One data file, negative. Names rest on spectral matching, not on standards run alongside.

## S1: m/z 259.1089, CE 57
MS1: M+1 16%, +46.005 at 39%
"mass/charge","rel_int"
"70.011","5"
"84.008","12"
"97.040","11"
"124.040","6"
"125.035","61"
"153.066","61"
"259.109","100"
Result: Neutral formula C14H16N2O3 ([M-H]-); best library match cyclo(tyrosyl-prolyl), SMILES C1CCN2C(=O)C(Cc3ccc(O)cc3)N=C(O)C12. Observed at 0.7 min.
Fragment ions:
- 259.109 C14H15N2O3- (precursor)
- 153.066 C7H9N2O2- from *C1N=C(O)C2CCCN2C1=O
- 125.035 C5H5N2O2-
- 124.040 C6H6NO2-
- 97.040 C4H5N2O-
- 84.008 C3H2NO2-

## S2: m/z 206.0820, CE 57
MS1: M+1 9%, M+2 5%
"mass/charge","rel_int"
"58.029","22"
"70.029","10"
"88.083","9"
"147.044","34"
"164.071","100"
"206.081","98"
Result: Ion formula C11H12NO3-; adduct and structure open. Class: Carboxylic acids and derivatives. Observed at 0.6 min.
Fragment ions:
- 206.081 C11H12NO3- (precursor)
- 164.071 C9H10NO2- (loss of C2H2O)
- 147.044 C9H7O2- (loss of C2H5NO)
- 70.029 C3H4NO-
- 58.029 C2H4NO-

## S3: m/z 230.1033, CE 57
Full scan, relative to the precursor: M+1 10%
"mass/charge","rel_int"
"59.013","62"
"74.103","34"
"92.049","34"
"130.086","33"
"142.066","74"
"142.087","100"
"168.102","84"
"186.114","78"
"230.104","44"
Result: Ion C10H16NO5-, likely [M-H]- of C10H17NO5; structure open. Observed at 0.6 min.
Fragment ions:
- 186.114 C9H16NO3- (loss of CO2)
- 168.102 C9H14NO2- (loss of CH2O3)
- 142.087 C7H12NO2- (loss of C3H4O3)
- 130.086 C6H12NO2-
- 92.049 C6H6N-
- 59.013 C2H3O2-

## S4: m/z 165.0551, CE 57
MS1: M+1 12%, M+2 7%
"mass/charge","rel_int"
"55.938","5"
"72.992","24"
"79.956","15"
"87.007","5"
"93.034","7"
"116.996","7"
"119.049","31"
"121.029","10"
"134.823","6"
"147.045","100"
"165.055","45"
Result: Ion formula C9H9O3-; adduct and structure open. Observed at 0.6 min.
Fragment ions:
- 165.055 C9H9O3- (precursor)
- 147.045 C9H7O2- (loss of H2O)
- 121.029 C7H5O2- (loss of C2H4O)
- 119.049 C8H7O- (loss of CH2O2)
- 93.034 C6H5O- (loss of C3H4O2)
- 87.007 C3H3O3- (loss of C6H6)
- 72.992 C2HO3- (loss of C7H8)

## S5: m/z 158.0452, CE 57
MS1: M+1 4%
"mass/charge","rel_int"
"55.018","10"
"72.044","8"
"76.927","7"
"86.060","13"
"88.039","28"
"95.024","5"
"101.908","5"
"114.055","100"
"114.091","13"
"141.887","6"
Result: Ion C6H8NO4-, likely [M-H]- of C6H9NO4; structure open. Observed at 0.6 min.
Fragment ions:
- 114.055 C5H8NO2- (loss of CO2)
- 88.039 C3H6NO2- (loss of C3H2O2)
- 86.060 C4H8NO- (loss of C2O3)
- 72.044 C3H6NO- (loss of C3H2O3)
- 55.018 C3H3O-
Structure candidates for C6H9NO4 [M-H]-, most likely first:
- 2-(2-oxopropanoylamino)propanoic acid, CC(=O)C(=O)NC(C)C(=O)O (0.30)
- none of these (0.70)

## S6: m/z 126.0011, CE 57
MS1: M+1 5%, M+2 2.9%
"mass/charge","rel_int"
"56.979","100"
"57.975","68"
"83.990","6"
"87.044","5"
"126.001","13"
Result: Ion C5H4NOS-, likely [M-H]- of C5H5NOS; structure open. Observed at 0.7 min.
Fragment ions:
- 126.001 C5H4NOS- (precursor)
- 83.990 C3H2NS- (loss of C2H2O)
- 57.975 CNS- (loss of C4H4O)
- 56.979 C2HS- (loss of C3H3NO)
Structure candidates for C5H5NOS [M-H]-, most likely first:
- 2-sulfanyl-1H-pyridin-4-one, O=c1cc[nH]c(S)c1 (0.11)
- 2-Acetylthiazole, CC(=O)c1nccs1 (0.04)
- none of these (0.85)

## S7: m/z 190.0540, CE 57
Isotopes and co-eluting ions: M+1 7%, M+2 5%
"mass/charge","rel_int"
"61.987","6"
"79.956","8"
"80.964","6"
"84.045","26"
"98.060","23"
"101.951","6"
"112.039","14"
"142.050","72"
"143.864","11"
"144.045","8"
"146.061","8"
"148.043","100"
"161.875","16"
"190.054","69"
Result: Neutral formula C7H13NO3S ([M-H]-); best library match N-acetyl-dl-methionine, SMILES OC(=O)C(CCSC)N=C(C)O. Observed at 0.8 min.
Fragment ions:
- 190.054 C7H12NO3S- (precursor)
- 148.043 C5H10NO2S- (loss of C2H2O)
- 142.050 C6H8NO3- (loss of CH4S)
- 112.039 C5H6NO2- (loss of C2H6OS)
- 98.060 C5H8NO- (loss of C2H4O2S)
- 84.045 C4H6NO-

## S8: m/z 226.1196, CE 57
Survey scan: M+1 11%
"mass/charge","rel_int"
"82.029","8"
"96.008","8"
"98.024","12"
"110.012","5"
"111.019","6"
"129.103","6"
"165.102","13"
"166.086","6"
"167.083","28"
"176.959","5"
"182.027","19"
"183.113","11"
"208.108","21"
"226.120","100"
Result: Ion C10H16N3O3-, likely [M-H]- of C10H17N3O3; structure open. Observed at 0.8 min.
Fragment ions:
- 226.120 C10H16N3O3- (precursor)
- 208.108 C10H14N3O2- (loss of H2O)
- 183.113 C9H15N2O2- (loss of HNCO)
- 167.083 C8H11N2O2- (loss of C2H5NO)
- 166.086 C9H12NO2- (loss of CH4N2O)
- 165.102 C9H13N2O- (loss of CH3NO2)
- 129.103 C6H13N2O- (loss of C4H3NO2)
- 111.019 C4H3N2O2-
- 98.024 C4H4NO2-
- 96.008 C4H2NO2-
- 82.029 C4H4NO-
Structure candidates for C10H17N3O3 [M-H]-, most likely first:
- CC(C)CC1NC(=O)C(CC(N)=O)NC1=O (0.44)
- Cordycedipeptide A, CCC(C)C1NC(=O)C(CC(N)=O)NC1=O (0.21)
- none of these (0.35)

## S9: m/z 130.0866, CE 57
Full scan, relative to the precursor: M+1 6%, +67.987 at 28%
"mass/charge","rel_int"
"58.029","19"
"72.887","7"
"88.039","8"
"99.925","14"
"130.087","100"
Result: Ion formula C6H12NO2-; adduct and structure open. Observed at 0.8 min.
Fragment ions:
- 130.087 C6H12NO2- (precursor)
- 88.039 C3H6NO2- (loss of C3H6)
- 58.029 C2H4NO- (loss of C4H8O)

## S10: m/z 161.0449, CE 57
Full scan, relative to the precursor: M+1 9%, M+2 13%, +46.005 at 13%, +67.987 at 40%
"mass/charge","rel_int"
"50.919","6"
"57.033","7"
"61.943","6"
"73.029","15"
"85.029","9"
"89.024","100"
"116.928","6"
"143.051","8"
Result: Ion formula C6H9O5-; adduct and structure open. Observed at 0.6 min.
Fragment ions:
- 89.024 C3H5O3- (loss of C3H4O2)
- 85.029 C4H5O2- (loss of C2H4O3)
- 73.029 C3H5O2- (loss of C3H4O3)
- 57.033 C3H5O-

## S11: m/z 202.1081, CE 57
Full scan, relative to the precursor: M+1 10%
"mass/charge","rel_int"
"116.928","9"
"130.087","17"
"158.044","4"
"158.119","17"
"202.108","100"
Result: Ion C9H16NO4-, likely [M-H]- of C9H17NO4; structure open. Observed at 0.7 min.
Fragment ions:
- 202.108 C9H16NO4- (precursor)
- 158.119 C8H16NO2- (loss of CO2)
- 158.044 C6H8NO4- (loss of C3H8)
- 130.087 C6H12NO2- (loss of C3H4O2)

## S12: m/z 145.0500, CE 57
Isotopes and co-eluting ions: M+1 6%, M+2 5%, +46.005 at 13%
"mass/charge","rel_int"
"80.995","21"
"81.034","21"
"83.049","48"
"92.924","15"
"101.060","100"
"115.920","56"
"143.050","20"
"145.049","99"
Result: Ion formula C6H9O4-; adduct and structure open. Observed at 0.7 min.
Fragment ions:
- 145.049 C6H9O4- (precursor)
- 101.060 C5H9O2- (loss of CO2)
- 83.049 C5H7O- (loss of CH2O3)
- 81.034 C5H5O- (loss of CH2O2 + H2O)

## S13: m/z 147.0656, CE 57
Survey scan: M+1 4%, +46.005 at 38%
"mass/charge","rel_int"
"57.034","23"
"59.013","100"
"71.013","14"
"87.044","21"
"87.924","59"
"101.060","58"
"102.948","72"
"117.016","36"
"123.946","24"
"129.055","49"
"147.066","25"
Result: Ion formula C6H11O4-; adduct and structure open. Observed at 0.8 min.
Fragment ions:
- 147.066 C6H11O4- (precursor)
- 129.055 C6H9O3- (loss of H2O)
- 101.060 C5H9O2- (loss of CH2O2)
- 87.044 C4H7O2- (loss of C2H4O2)
- 71.013 C3H3O2- (loss of C3H8O2)
- 59.013 C2H3O2- (loss of C4H8O2)
- 57.034 C3H5O- (loss of C3H6O3)

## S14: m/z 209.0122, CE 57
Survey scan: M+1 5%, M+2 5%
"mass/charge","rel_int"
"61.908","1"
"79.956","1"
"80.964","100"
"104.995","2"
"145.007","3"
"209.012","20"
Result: Ion C6H9O6S-, likely [M-H]- of C6H10O6S; structure open. Observed at 0.8 min.
Fragment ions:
- 209.012 C6H9O6S- (precursor)
- 80.964 HO3S-

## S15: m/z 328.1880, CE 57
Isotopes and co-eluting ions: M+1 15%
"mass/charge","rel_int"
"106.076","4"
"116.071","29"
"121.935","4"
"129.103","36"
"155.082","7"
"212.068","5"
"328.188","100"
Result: Ion formula C15H26N3O5-; adduct and structure open. Observed at 0.8 min.
Fragment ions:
- 328.188 C15H26N3O5- (precursor)
- 155.082 C7H11N2O2-
- 129.103 C6H13N2O-
- 116.071 C5H10NO2-

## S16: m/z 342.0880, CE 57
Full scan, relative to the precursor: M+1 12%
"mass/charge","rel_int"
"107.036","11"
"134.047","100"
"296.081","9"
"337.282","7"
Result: Ion formula C12H16N5O5S-; adduct and structure open. Observed at 0.8 min.
Fragment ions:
- 296.081 C11H14N5O3S- (loss of CH2O2)
- 134.047 C5H4N5-
- 107.036 C4H3N4-

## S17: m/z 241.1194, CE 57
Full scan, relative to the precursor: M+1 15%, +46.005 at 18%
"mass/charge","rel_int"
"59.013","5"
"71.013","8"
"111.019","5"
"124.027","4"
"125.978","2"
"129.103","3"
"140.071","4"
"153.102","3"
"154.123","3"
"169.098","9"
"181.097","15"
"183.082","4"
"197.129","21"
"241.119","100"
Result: Ion formula C11H17N2O4-; adduct and structure open. Observed at 0.8 min.
Fragment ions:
- 241.119 C11H17N2O4- (precursor)
- 197.129 C10H17N2O2- (loss of CO2)
- 181.097 C9H13N2O2- (loss of C2H4O2)
- 169.098 C8H13N2O2- (loss of C3H4O2)
- 154.123 C9H16NO- (loss of C2HNO3)
- 153.102 C8H13N2O- (loss of C3H4O3)
- 140.071 C7H10NO2-
- 129.103 C6H13N2O-
- 111.019 C4H3N2O2-
- 71.013 C3H3O2-
- 59.013 C2H3O2-

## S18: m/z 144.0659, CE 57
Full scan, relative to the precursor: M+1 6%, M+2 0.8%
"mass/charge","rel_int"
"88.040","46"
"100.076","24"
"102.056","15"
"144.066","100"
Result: Ion C6H10NO3-, likely [M-H]- of C6H11NO3; structure open. Observed at 0.9 min.
Fragment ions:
- 144.066 C6H10NO3- (precursor)
- 102.056 C4H8NO2- (loss of C2H2O)
- 100.076 C5H10NO- (loss of CO2)
- 88.040 C3H6NO2- (loss of C3H4O)
Structure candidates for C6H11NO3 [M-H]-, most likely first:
- N-Propionylalanine, CCC(=O)NC(C)C(=O)O (0.43)
- 4-acetamidobutanoate, CC(=O)NCCCC(=O)O (0.03)
- none of these (0.54)

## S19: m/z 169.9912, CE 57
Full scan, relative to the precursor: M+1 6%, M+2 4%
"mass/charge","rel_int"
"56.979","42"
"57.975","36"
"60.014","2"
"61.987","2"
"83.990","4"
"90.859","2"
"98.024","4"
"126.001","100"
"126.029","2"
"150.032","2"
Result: Ion C6H4NO3S-, likely [M-H]- of C6H5NO3S; structure open. Observed at 0.7 min.
Fragment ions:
- 126.001 C5H4NOS- (loss of CO2)
- 57.975 CNS-
- 56.979 C2HS-
Structure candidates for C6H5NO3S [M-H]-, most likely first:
- 2-acetyl-1,3-thiazole-4-carboxylic acid, CC(=O)c1nc(C(=O)O)cs1 (0.23)
- 5-acetyl-1,3-thiazole-2-carboxylic acid, CC(=O)c1cnc(C(=O)O)s1 (0.04)
- 2-acetyl-1,3-thiazole-5-carboxylic acid, CC(=O)c1ncc(C(=O)O)s1 (0.03)
- none of these (0.70)

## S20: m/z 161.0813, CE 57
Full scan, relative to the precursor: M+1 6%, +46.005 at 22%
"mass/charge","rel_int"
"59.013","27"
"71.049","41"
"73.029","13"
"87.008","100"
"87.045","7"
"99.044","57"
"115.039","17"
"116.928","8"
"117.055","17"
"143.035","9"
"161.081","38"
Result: Ion formula C7H13O4-; adduct and structure open. Observed at 0.7 min.
Fragment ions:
- 161.081 C7H13O4- (precursor)
- 117.055 C5H9O3- (loss of C2H4O)
- 115.039 C5H7O3- (loss of C2H6O)
- 99.044 C5H7O2- (loss of C2H6O2)
- 87.045 C4H7O2- (loss of C3H6O2)
- 87.008 C3H3O3- (loss of C4H10O)
- 73.029 C3H5O2- (loss of C4H8O2)
- 71.049 C4H7O- (loss of C3H6O3)
- 59.013 C2H3O2-

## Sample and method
MS platform: Thermo Q Exactive HF hybrid Orbitrap
Preparation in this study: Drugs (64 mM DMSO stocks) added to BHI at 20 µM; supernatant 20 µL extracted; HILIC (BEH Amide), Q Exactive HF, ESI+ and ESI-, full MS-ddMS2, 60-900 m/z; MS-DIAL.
This injection: dose: 20 µM; run type: medium control; material: bacterial growth medium; medium: Brain Heart Infusion; chromatography: HILIC; ACQUITY UPLC BEH Amide (150 x 2.1mm,1.7um)
Title: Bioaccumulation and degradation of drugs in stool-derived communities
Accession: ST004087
